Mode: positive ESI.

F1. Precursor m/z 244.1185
strong (>30%):
184.097 [C9H14NO3+ (loss of C2H4O2)]; 212.092 [C10H14NO4+ (loss of CH4O)]
medium (5-30%):
124.076 [C7H10NO+ (loss of C4H8O4)]; 152.070 [C8H10NO2+ (loss of C3H8O3)]; 156.102 [C8H14NO2+ (loss of C3H4O3)]
weak (<5%):
81.070; 149.097
What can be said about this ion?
Ion C11H18NO5+, likely [M+H]+ of C11H17NO5; structure open. Class: Carboxylic acids and derivatives. (p = 0.97). tR 286 s.

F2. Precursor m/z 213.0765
strong (>30%):
93.034 [C6H5O+ (loss of C4H8O4)]; 97.065 [C6H9O+ (loss of C4H4O4)]; 125.060 [C7H9O2+ (loss of C3H4O3)]; 153.055 [C8H9O3+ (loss of C2H4O2)]
medium (5-30%):
79.055 [C6H7+ (loss of C4H6O5)]; 171.066 [C8H11O4+ (loss of C2H2O)]
weak (<5%):
81.070; 107.086; 109.065; 111.044; 135.081; 153.090; 181.050; 195.102
Identity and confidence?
Ion C10H13O5+, likely [M+H]+ of C10H12O5; structure open. (p = 0.72). tR 287 s.

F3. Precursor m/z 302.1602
strong (>30%):
115.039 [C5H7O3+ (loss of C9H17NO3)]; 170.118 [C9H16NO2+ (loss of C5H8O4)]; 270.135 [C13H20NO5+ (loss of CH4O)]; 284.150 [C14H22NO5+ (loss of H2O)]
medium (5-30%):
87.044 [C4H7O2+]; 100.039 [C4H6NO2+]; 107.086 [C8H11+ (loss of C6H13NO6)]; 135.081 [C9H11O+ (loss of C5H13NO5)]; 152.107 [C9H14NO+ (loss of C5H10O5)]; 153.092 [C9H13O2+ (loss of C5H11NO4)]; 188.129 [C9H18NO3+ (loss of C5H6O3)]; 221.118 [C13H17O3+ (loss of CH7NO3)]; 267.123 [C14H19O5+ (loss of H2O + NH3)]; 285.133 [C14H21O6+ (loss of NH3)]
What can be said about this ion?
The ion is C14H24NO6+. (p = 1.00). tR 301 s.

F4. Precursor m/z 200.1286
strong (>30%):
130.087 [C6H12NO2+ (loss of C4H6O)]; 140.107 [C8H14NO+ (loss of C2H4O2)]
medium (5-30%):
95.086 [C7H11+ (loss of C3H7NO3)]; 99.081 [C6H11O+ (loss of C4H7NO2)]; 102.055 [C4H8NO2+ (loss of C6H10O)]; 105.070 [C8H9+ (loss of C2H9NO3)]; 123.081 [C8H11O+ (loss of C2H7NO2)]; 140.080; 151.076 [C9H11O2+ (loss of CH7NO)]; 168.102 [C9H14NO2+ (loss of CH4O)]; 200.129 [precursor]
weak (<5%):
119.073; 126.092 [C7H12NO+ (loss of C3H6O2)]; 140.071
What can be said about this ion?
Ion C10H18NO3+, likely [M+H]+ of C10H17NO3; structure open. (p = 0.83). tR 304 s.
Possible structures for C10H17NO3 [M+H]+ (probability): 1-(butanoylamino)cyclopentane-1-carboxylic acid, CCCC(=O)NC1(C(=O)O)CCCC1, p=42%; none of these, p=58%

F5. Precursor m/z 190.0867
strong (>30%):
91.054 [C7H7+ (loss of C4H5NO2)]; 117.070 [C9H9+ (loss of C2H3NO2)]; 190.087 [precursor]
medium (5-30%):
99.032; 115.055 [C9H7+ (loss of C2H5NO2)]; 121.065 [C8H9O+ (loss of C3H3NO)]; 129.070 [C10H9+ (loss of CH3NO2)]; 134.097 [C9H12N+ (loss of C2O2)]; 144.081 [C10H10N+ (loss of CH2O2)]; 162.092 [C10H12NO+ (loss of CO)]
weak (<5%):
128.062; 132.081; 145.065; 147.068
What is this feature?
The ion is C11H12NO2+. (p = 0.98). tR 309 s.
Possible structures for C11H11NO2 [M+H]+ (probability): 5-(2-phenylethyl)-1,2-oxazol-3-one, O=c1cc(CCc2ccccc2)o[nH]1, p=32%; none of these, p=68%

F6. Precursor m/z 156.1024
strong (>30%):
86.097 [C5H12N+ (loss of C3H2O2)]; 156.102 [precursor]
medium (5-30%):
86.024 [C3H4NO2+ (loss of C5H10)]; 88.076 [C4H10NO+ (loss of C4H4O)]; 88.112; 114.055 [C5H8NO2+ (loss of C3H6)]; 154.159
weak (<5%):
88.087; 95.086; 100.040; 124.076
Identity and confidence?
The ion is C8H14NO2+. (p = 0.96). tR 310 s.

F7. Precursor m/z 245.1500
strong (>30%):
156.102 [C8H14NO2+ (loss of C3H7NO2)]; 185.129 [C9H17N2O2+ (loss of C2H4O2)]
medium (5-30%):
86.060 [C4H8NO+ (loss of C7H13NO3)]; 90.055 [C3H8NO2+ (loss of C8H13NO2)]; 125.035 [C5H5N2O2+ (loss of C6H16O2)]; 174.113 [C8H16NO3+ (loss of C3H5NO)]; 195.102; 213.125 [C10H17N2O3+ (loss of CH4O)]; 227.141; 245.151 [precursor]
weak (<5%):
114.092 [C6H12NO+ (loss of C5H9NO3)]; 157.061 [C6H9N2O3+ (loss of C5H12O)]; 167.071 [C9H11O3+ (loss of C2H10N2O)]; 167.107 [C10H15O2+ (loss of CH6N2O2)]
What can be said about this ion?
Ion C11H21N2O4+, likely [M+H]+ of C11H20N2O4; structure open. (p = 0.96). tR 316 s.

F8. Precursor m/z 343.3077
strong (>30%):
88.087 [C3H10N3+]; 154.159 [C10H20N+ (loss of C8H19N3O2)]; 325.297 [C18H37N4O+ (loss of H2O)]; 343.307 [precursor]
medium (5-30%):
81.070 [C6H9+]; 196.181 [C11H22N3+ (loss of C7H17NO2)]; 205.087; 219.102; 238.218 [C15H28NO+ (loss of C3H11N3O)]; 241.239 [C13H29N4+ (loss of C5H10O2)]; 247.096; 256.227 [C15H30NO2+ (loss of C3H9N3)]; 280.239 [C16H30N3O+ (loss of C2H9NO)]; 298.249 [C16H32N3O2+ (loss of C2H7N)]
Which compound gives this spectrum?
Formula C18H38N4O2 ([M+H]+), rings plus double bonds: 2. No structure assigned. tR 317 s.

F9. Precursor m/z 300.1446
strong (>30%):
149.024 [C8H5O3+ (loss of C6H17NO3)]; 265.108 [C14H17O5+ (loss of H2O + NH3)]
medium (5-30%):
207.066 [C11H11O4+ (loss of C3H11NO2)]; 240.124 [C12H18NO4+ (loss of C2H4O2)]
weak (<5%):
205.087; 208.097; 219.102; 247.097; 265.142; 268.117; 283.118 [C14H19O6+ (loss of NH3)]
Annotation?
Ion C14H22NO6+, likely [M+NH4]+ of C14H18O6; structure open. Class: Benzene and substituted derivatives. (p = 0.97). tR 319 s.
Possible structures for C14H18O6 [M+NH4]+ (probability): bis(2-hydroxypropyl) benzene-1,2-dicarboxylate, CC(O)COC(=O)c1ccccc1C(=O)OCC(C)O, p=20%; bis(2-hydroxypropyl) benzene-1,3-dicarboxylate, CC(O)COC(=O)c1cccc(C(=O)OCC(C)O)c1, p=3%; none of these, p=77%

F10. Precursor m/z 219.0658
strong (>30%):
159.045 [C10H7O2+ (loss of C2H4O2)]
medium (5-30%):
131.050 [C9H7O+ (loss of C3H4O3)]; 159.080
weak (<5%):
103.054; 105.070; 117.070; 119.086; 131.086 [C10H11+ (loss of C2O4)]; 137.060; 145.065; 145.102; 159.117; 173.096; 191.106
What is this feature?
Ion C12H11O4+, likely [M+H]+ of C12H10O4; structure open. (p = 0.84). tR 320 s.

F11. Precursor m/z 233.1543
strong (>30%):
159.117 [C12H15+ (loss of C3H6O2)]; 173.133 [C13H17+ (loss of C2H4O2)]; 201.128 [C14H17O+ (loss of CH4O)]; 233.153 [precursor]
medium (5-30%):
105.070 [C8H9+ (loss of C7H12O2)]; 117.070 [C9H9+ (loss of C6H12O2)]; 119.086 [C9H11+ (loss of C6H10O2)]; 131.086 [C10H11+ (loss of C5H10O2)]; 145.102 [C11H13+ (loss of C4H8O2)]; 157.102 [C12H13+ (loss of C3H8O2)]; 159.081 [C11H11O+ (loss of C4H10O)]; 173.096 [C12H13O+ (loss of C3H8O)]; 183.117 [C14H15+ (loss of CH6O2)]; 215.084
Annotation?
The ion is C15H21O2+. (p = 1.00). tR 324 s.

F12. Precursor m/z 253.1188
strong (>30%):
161.071 [C9H9N2O+ (loss of C3H8O3)]; 253.120 [precursor]
medium (5-30%):
105.070 [C8H9+ (loss of C4H8N2O4)]; 107.086 [C8H11+ (loss of C4H6N2O4)]; 119.086 [C9H11+ (loss of C3H6N2O4)]; 147.081 [C10H11O+ (loss of C2H6N2O3)]; 165.091 [C10H13O2+ (loss of C2H4N2O2)]; 175.076 [C11H11O2+ (loss of CH6N2O2)]; 175.112; 193.087 [C11H13O3+ (loss of CH4N2O)]; 193.100; 194.105 [C10H14N2O2+•]; 221.095; 235.133
Best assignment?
Ion C12H17N2O4+, likely [M+H]+ of C12H16N2O4; structure open. (p = 0.96). tR 339 s.

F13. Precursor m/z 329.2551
strong (>30%):
154.159 [C10H20N+ (loss of C6H13N3O3)]; 329.256 [precursor]
medium (5-30%):
81.070 [C6H9+]; 95.086 [C7H11+]; 109.065 [C7H9O+]; 119.086 [C9H11+]; 173.096 [C12H13O+ (loss of C4H20N4O2)]; 177.092 [C11H13O2+ (loss of C5H20N4O)]; 182.154 [C11H20NO+ (loss of C5H13N3O2)]; 196.168; 205.087; 219.101; 233.117; 269.234 [C14H29N4O+ (loss of C2H4O2)]
What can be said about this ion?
Ion C16H33N4O3+, likely [M+H]+ of C16H32N4O3; structure open. (p = 0.81). tR 344 s.

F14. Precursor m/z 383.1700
strong (>30%):
119.086 [C9H11+]; 173.096 [C12H13O+]; 175.076 [C11H11O2+]; 217.123 [C14H17O2+ (loss of C5H10O6)]; 241.123 [C16H17O2+ (loss of C3H10O6)]; 245.118 [C15H17O3+ (loss of C4H10O5)]; 259.133 [C16H19O3+ (loss of C3H8O5)]; 287.129 [C17H19O4+ (loss of C2H8O4)]; 301.144 [C18H21O4+ (loss of CH6O4)]; 305.139 [C17H21O5+ (loss of C2H6O3)]; 319.155 [C18H23O5+ (loss of CH2O2 + H2O)]; 347.150 [C19H23O6+ (loss of 2 H2O)]; 365.161 [C19H25O7+ (loss of H2O)]; 383.170 [precursor]
Best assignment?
Ion C19H27O8+, likely [M+H]+ of C19H26O8; structure open. (p = 0.94). tR 345 s.

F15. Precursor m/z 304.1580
strong (>30%):
81.070 [C6H9+]; 83.086 [C6H11+]; 121.101 [C9H13+ (loss of C5H13NO4S)]; 122.027 [C3H8NO2S+ (loss of C11H18O2)]; 123.117 [C9H15+ (loss of C5H11NO4S)]; 133.101 [C10H13+ (loss of C4H13NO4S)]; 147.117 [C11H15+ (loss of C3H11NO4S)]; 165.128 [C11H17O+ (loss of C3H9NO3S)]; 179.089 [C11H15S+ (loss of C3H11NO4)]; 183.138 [C11H19O2+ (loss of C3H7NO2S)]; 304.157 [precursor]
medium (5-30%):
105.070 [C8H9+ (loss of C6H17NO4S)]; 107.086 [C8H11+ (loss of C6H15NO4S)]; 197.100 [C11H17OS+ (loss of C3H9NO3)]
What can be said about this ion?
Ion C14H26NO4S+, likely [M+H]+ of C14H25NO4S; structure open. (p = 0.92). tR 346 s.
Possible structures for C14H25NO4S [M+H]+ (probability): CCCCCC=CCC(CC(=O)O)SCC(N)C(=O)O (in silico), p=19%; none of these, p=81%

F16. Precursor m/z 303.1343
strong (>30%):
257.129 [C15H17N2O2+ (loss of CH2O2)]; 285.124 [C16H17N2O3+ (loss of H2O)]
medium (5-30%):
93.070 [C7H9+]; 135.081 [C9H11O+ (loss of C7H8N2O3)]; 193.087 [C11H13O3+ (loss of C5H6N2O)]; 229.101; 229.134 [C14H17N2O+ (loss of C2H2O3)]; 243.115; 247.097 [C14H15O4+ (loss of C2H4N2)]; 285.149
weak (<5%):
105.070 [C8H9+ (loss of C8H10N2O4)]; 147.081 [C10H11O+ (loss of C6H8N2O3)]; 169.102 [C13H13+ (loss of C3H6N2O4)]; 175.076 [C11H11O2+ (loss of C5H8N2O2)]
Identity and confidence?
Ion C16H19N2O4+, likely [M+H]+ of C16H18N2O4; structure open. (p = 0.90). tR 354 s.
Possible structures for C16H18N2O4 [M+H]+ (probability): C=CC1=C(C)C(=CC2=C(C)C(CCC(=O)O)C(=O)N2)NC1=O, p=10%; C=CC1=C(C)C(=O)NC1=CC1=C(C)C(CCC(=O)O)C(=O)N1, p=5%; none of these, p=85%

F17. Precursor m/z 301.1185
strong (>30%):
241.097 [C14H13N2O2+ (loss of C2H4O2)]; 255.113 [C15H15N2O2+ (loss of CH2O2)]; 283.108 [C16H15N2O3+ (loss of H2O)]
medium (5-30%):
163.076 [C10H11O2+ (loss of C6H6N2O2)]; 213.103 [C13H13N2O+ (loss of C3H4O3)]; 226.074; 227.119 [C14H15N2O+ (loss of C2H2O3)]; 240.089 [C14H12N2O2+•]; 301.117 [precursor]
weak (<5%):
121.065 [C8H9O+ (loss of C8H8N2O3)]; 173.096 [C12H13O+ (loss of C4H4N2O3)]; 181.086 [C10H13O3+ (loss of C6H4N2O)]; 191.070 [C11H11O3+ (loss of C5H6N2O)]; 210.092 [C14H12NO+ (loss of C2H5NO3)]
Which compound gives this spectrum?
Ion C16H17N2O4+, likely [M+H]+ of C16H16N2O4; structure open. (p = 0.82). tR 359 s.
Possible structures for C16H16N2O4 [M+H]+ (probability): C=CC1=C(C)C(=CC2=C(C)C(=CCC(=O)O)C(=O)N2)NC1=O (in silico), p=5%; C=CC1=C(C)C(=O)NC1=CC1=C(C)C(=CCC(=O)O)C(=O)N1 (in silico), p=5%; none of these, p=90%

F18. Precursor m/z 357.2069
strong (>30%):
357.208 [precursor]
medium (5-30%):
93.070 [C7H9+]; 105.070 [C8H9+]; 119.086 [C9H11+]; 121.065 [C8H9O+]; 131.086 [C10H11+]; 133.102 [C10H13+]; 137.060 [C8H9O2+]; 151.076 [C9H11O2+]; 157.101 [C12H13+]; 159.081 [C11H11O+ (loss of C11H18O3)]; 161.097 [C11H13O+ (loss of C11H16O3)]; 177.091 [C11H13O2+ (loss of C11H16O2)]; 254.212
What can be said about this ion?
The ion is C22H29O4+. (p = 1.00). tR 364 s.

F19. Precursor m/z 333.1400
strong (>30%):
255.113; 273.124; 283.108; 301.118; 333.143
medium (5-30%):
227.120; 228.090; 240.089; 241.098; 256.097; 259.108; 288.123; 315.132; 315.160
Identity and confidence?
No confident match or formula. tR 368 s.

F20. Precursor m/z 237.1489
strong (>30%):
237.149 [precursor]
medium (5-30%):
119.086 [C9H11+ (loss of C5H10O3)]; 121.065 [C8H9O+ (loss of C6H12O2)]; 131.086 [C10H11+ (loss of C4H10O3)]; 133.101 [C10H13+ (loss of C4H8O3)]; 135.081 [C9H11O+ (loss of C5H10O2)]; 159.117 [C12H15+ (loss of C2H6O3)]; 161.096 [C11H13O+ (loss of C3H8O2)]; 163.076 [C10H11O2+ (loss of C4H10O)]; 177.091 [C11H13O2+ (loss of C3H8O)]; 177.127 [C12H17O+ (loss of C2H4O2)]; 181.086; 201.128 [C14H17O+ (loss of 2 H2O)]; 219.138 [C14H19O2+ (loss of H2O)]
Annotation?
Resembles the [M+H]+ spectrum of parthenolide (C=C1C(=O)OC2C1CCC(C)=CCCC1(C)OC21, m/z 249.1485); the precursor differs by -C. Ion C14H21O3+, neutral C14H20O3. The formula is firmer than the structure. tR 375 s.

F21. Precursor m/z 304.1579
strong (>30%):
95.086 [C7H11+]; 109.101 [C8H13+ (loss of C6H13NO4S)]; 137.096 [C9H13O+ (loss of C5H13NO3S)]; 169.123 [C10H17O2+ (loss of C4H9NO2S)]
medium (5-30%):
85.065 [C5H9O+]; 91.054 [C7H7+]; 93.070 [C7H9+]; 119.086 [C9H11+ (loss of C5H15NO4S)]; 127.058 [C7H11S+ (loss of C7H15NO4)]; 127.075 [C7H11O2+ (loss of C7H15NO2S)]; 237.113; 269.138; 287.131 [C14H23O4S+ (loss of NH3)]; 304.156 [precursor]
What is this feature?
The ion is C14H26NO4S+. (p = 0.95). tR 379 s.

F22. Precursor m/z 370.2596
strong (>30%):
85.029 [C4H5O2+]; 149.133 [C11H17+]; 370.260 [precursor]
medium (5-30%):
79.055 [C6H7+]; 93.070 [C7H9+]; 107.086 [C8H11+]; 121.102 [C9H13+]; 131.086 [C10H11+]; 144.102 [C7H14NO2+]; 157.050 [C7H9O4+]; 173.133 [C13H17+ (loss of C7H19NO5)]; 321.135; 335.150; 353.161
Best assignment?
Lipid: CAR 13:2;O (C20H35NO5, [M+H]+). tR 382 s.

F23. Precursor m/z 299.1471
strong (>30%):
299.146 [precursor]
medium (5-30%):
119.086 [C9H11+ (loss of C4H13NaO6)]; 147.081 [C10H11O+ (loss of C3H13NaO5)]; 161.096 [C11H13O+ (loss of C2H11NaO5)]; 167.107 [C10H15O2+ (loss of C3H9NaO4)]; 175.112 [C12H15O+ (loss of CH9NaO5)]; 179.071 [C10H11O3+ (loss of C3H13NaO3)]; 179.107 [C11H15O2+ (loss of C2H9NaO4)]; 189.091 [C12H13O2+ (loss of CH11NaO4)]; 203.107 [C13H15O2+ (loss of H9NaO4)]; 207.102 [C12H15O3+ (loss of CH9NaO3)]; 221.117 [C13H17O3+ (loss of H7NaO3)]; 249.112; 267.123
Identity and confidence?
The ion is C13H24NaO6+. Another ion of the same compound would help confirm this. (p = 0.95). tR 385 s.

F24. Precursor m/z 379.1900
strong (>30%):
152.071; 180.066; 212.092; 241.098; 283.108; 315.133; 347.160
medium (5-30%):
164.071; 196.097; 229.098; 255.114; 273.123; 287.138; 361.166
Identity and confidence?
No confident match or formula. tR 386 s.

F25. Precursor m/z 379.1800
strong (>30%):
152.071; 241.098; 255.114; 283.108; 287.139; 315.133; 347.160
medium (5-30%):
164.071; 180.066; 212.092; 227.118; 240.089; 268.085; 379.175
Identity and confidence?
Unassigned. tR 387 s.

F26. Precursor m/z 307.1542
strong (>30%):
151.076 [C9H11O2+ (loss of C8H12O3)]; 187.112 [C13H15O+ (loss of C4H8O4)]; 201.128 [C14H17O+ (loss of C3H6O4)]; 229.123 [C15H17O2+ (loss of C2H6O3)]; 289.144 [C17H21O4+ (loss of H2O)]; 289.180; 307.154 [precursor]
medium (5-30%):
107.086 [C8H11+]; 145.101 [C11H13+ (loss of C6H10O5)]; 149.096 [C10H13O+ (loss of C7H10O4)]; 159.117 [C12H15+ (loss of C5H8O5)]; 173.096 [C12H13O+ (loss of C5H10O4)]; 247.133 [C15H19O3+ (loss of C2H4O2)]; 261.149 [C16H21O3+ (loss of CH2O2)]
Annotation?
The ion is C17H23O5+. (p = 1.00). tR 395 s.

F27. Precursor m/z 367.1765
strong (>30%):
107.086 [C8H11+]; 119.086 [C9H11+]; 145.101 [C11H13+]; 173.096 [C12H13O+ (loss of C7H14O6)]; 201.091 [C13H13O2+ (loss of C6H14O5)]; 229.123 [C15H17O2+ (loss of C4H10O5)]; 243.139 [C16H19O2+ (loss of C3H8O5)]; 271.133 [C17H19O3+ (loss of C2H8O4)]; 289.143 [C17H21O4+ (loss of C2H6O3)]; 303.159 [C18H23O4+ (loss of CH2O2 + H2O)]; 331.154 [C19H23O5+ (loss of 2 H2O)]; 335.110; 349.167 [C19H25O6+ (loss of H2O)]; 367.176 [precursor]
Annotation?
The ion is C19H27O7+. (p = 1.00). tR 396 s.

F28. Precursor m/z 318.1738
strong (>30%):
81.070 [C6H9+]; 121.101 [C9H13+ (loss of C6H15NO4S)]; 123.117 [C9H15+ (loss of C6H13NO4S)]; 147.117 [C11H15+ (loss of C4H13NO4S)]; 165.128 [C11H17O+ (loss of C4H11NO3S)]; 179.089; 197.100 [C11H17OS+ (loss of C4H11NO3)]; 197.154 [C12H21O2+ (loss of C3H7NO2S)]
medium (5-30%):
95.086 [C7H11+]; 105.070 [C8H9+]; 107.086 [C8H11+]; 122.027 [C3H8NO2S+ (loss of C12H20O2)]; 141.091 [C8H13O2+ (loss of C7H15NO2S)]; 318.174 [precursor]
Annotation?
Ion C15H28NO4S+, likely [M+H]+ of C15H27NO4S; structure open. (p = 0.95). tR 401 s.

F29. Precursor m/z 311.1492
strong (>30%):
119.086 [C9H11+ (loss of C7H12O6)]; 145.102 [C11H13+ (loss of C5H10O6)]; 173.096 [C12H13O+ (loss of C4H10O5)]; 177.091 [C11H13O2+ (loss of C5H10O4)]; 187.112 [C13H15O+ (loss of C3H8O5)]; 191.107 [C12H15O2+ (loss of C4H8O4)]; 205.123 [C13H17O2+ (loss of C3H6O4)]; 215.107 [C14H15O2+ (loss of C2H8O4)]; 219.102 [C13H15O3+ (loss of C3H8O3)]; 233.117 [C14H17O3+ (loss of C2H6O3)]; 261.113 [C15H17O4+ (loss of CH6O2)]; 279.124 [C15H19O5+ (loss of CH4O)]; 293.139 [C16H21O5+ (loss of H2O)]; 311.148 [precursor]
What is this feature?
Ion C16H23O6+, likely [M+H]+ of C16H22O6; structure open. (p = 0.92). tR 403 s.

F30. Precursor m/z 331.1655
strong (>30%):
148.076 [C9H10NO+ (loss of C9H13NO3)]; 180.102 [C10H14NO2+ (loss of C8H9NO2)]; 208.097 [C11H14NO3+ (loss of C7H9NO)]
medium (5-30%):
136.076 [C8H10NO+ (loss of C10H13NO3)]; 174.092 [C11H12NO+ (loss of C7H11NO3)]; 176.071 [C10H10NO2+ (loss of C8H13NO2)]; 194.081 [C10H12NO3+ (loss of C8H11NO)]; 229.134 [C14H17N2O+ (loss of C4H6O3)]; 271.144 [C16H19N2O2+ (loss of C2H4O2)]; 299.139 [C17H19N2O3+ (loss of CH4O)]
weak (<5%):
106.065 [C7H8N+]; 132.081; 134.060; 303.170 [C17H23N2O3+ (loss of CO)]
Best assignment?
The ion is C18H23N2O4+. (p = 1.00). tR 414 s.

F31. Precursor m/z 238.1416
strong (>30%):
238.142 [precursor]
medium (5-30%):
178.123 [C11H16NO+ (loss of H5NaO2)]; 206.118
weak (<5%):
81.070 [C6H9+ (loss of C5H12NNaO3)]; 107.086 [C8H11+ (loss of C3H10NNaO3)]; 135.117 [C10H15+ (loss of CH6NNaO3)]; 160.121; 164.070; 178.087; 179.107 [C11H15O2+ (loss of H6NNaO)]; 197.118 [C11H17O3+ (loss of H4NNa)]; 206.087; 206.154; 220.140
What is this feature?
The ion is C11H21NNaO3+. Another ion of the same compound would help confirm this. (p = 0.98). tR 415 s.

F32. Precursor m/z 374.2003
strong (>30%):
93.070 [C7H9+]; 102.055 [C4H8NO2+]; 107.086 [C8H11+]; 135.011 [C4H7O3S+]; 149.133 [C11H17+]; 152.038 [C4H10NO3S+]; 173.133 [C13H17+]; 191.143 [C13H19O+ (loss of C5H13NO4S)]
medium (5-30%):
88.039 [C3H6NO2+]; 99.044 [C5H7O2+]; 131.086 [C10H11+]; 134.027 [C4H8NO2S+]; 147.117 [C11H15+]; 163.148 [C12H19+]
What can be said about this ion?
Tentative composition C18H32NO5S+. (p = 0.80). tR 416 s.

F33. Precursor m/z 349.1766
strong (>30%):
257.129 [C15H17N2O2+ (loss of C3H8O3)]; 285.124 [C16H17N2O3+ (loss of C2H8O2)]; 317.150 [C17H21N2O4+ (loss of CH4O)]
medium (5-30%):
229.135
weak (<5%):
138.092; 148.039; 212.107; 229.098; 240.102; 243.113 [C14H15N2O2+ (loss of C4H10O3)]; 271.133; 331.155; 331.191
What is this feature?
Ion C18H25N2O5+, likely [M+H]+ of C18H24N2O5; structure open. (p = 0.90). tR 422 s.

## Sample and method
Source given for the study: environmental samples
MS platform: Q Exactive
Material: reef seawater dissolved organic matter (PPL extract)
Setting: coral reef, Moorea
Extract: solid-phase extraction (PPL)
Title: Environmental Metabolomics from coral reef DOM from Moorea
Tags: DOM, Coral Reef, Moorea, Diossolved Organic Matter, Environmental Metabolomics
